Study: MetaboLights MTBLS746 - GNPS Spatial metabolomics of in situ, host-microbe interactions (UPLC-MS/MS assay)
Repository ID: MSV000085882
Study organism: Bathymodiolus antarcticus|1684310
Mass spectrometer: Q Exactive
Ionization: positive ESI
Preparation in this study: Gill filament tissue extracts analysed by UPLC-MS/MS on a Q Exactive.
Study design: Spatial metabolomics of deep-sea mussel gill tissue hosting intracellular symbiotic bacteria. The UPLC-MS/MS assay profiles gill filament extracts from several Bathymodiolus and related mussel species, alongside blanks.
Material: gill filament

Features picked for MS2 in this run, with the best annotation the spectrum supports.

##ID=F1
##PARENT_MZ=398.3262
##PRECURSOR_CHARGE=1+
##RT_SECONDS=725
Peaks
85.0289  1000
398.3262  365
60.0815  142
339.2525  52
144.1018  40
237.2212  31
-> The ion is C23H44NO4+. Class: Fatty Acyls. Estimated probability 1.00.
Peaks: m/z 398.3262 C23H44NO4+ precursor; m/z 144.1018 C7H14NO2+; m/z 85.0289 C4H5O2+; m/z 60.0815 C3H10N+

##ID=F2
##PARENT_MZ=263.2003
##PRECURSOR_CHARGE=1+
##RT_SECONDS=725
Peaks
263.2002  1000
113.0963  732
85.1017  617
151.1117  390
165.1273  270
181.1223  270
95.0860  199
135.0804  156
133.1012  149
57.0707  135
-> The ion is C17H27O2+. Estimated probability 0.98.
Peaks: m/z 263.2002 C17H27O2+ precursor; m/z 181.1223 C11H17O2+ (loss of C6H10); m/z 165.1273 C11H17O+ (loss of C6H10O); m/z 151.1117 C10H15O+; m/z 135.0804 C9H11O+; m/z 133.1012 C10H13+; m/z 113.0963 C7H13O+; m/z 95.0860 C7H11+; m/z 85.1017 C6H13+; m/z 57.0707 C4H9+

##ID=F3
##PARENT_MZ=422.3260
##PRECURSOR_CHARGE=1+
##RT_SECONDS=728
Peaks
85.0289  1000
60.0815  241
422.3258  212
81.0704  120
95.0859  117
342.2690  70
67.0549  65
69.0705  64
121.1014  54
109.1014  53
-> The ion is C25H44NO4+. Class: Fatty Acyls. Estimated probability 1.00.
Peaks: m/z 422.3258 C25H44NO4+ precursor; m/z 121.1014 C9H13+; m/z 109.1014 C8H13+; m/z 95.0859 C7H11+; m/z 85.0289 C4H5O2+; m/z 81.0704 C6H9+; m/z 69.0705 C5H9+; m/z 67.0549 C5H7+; m/z 60.0815 C3H10N+
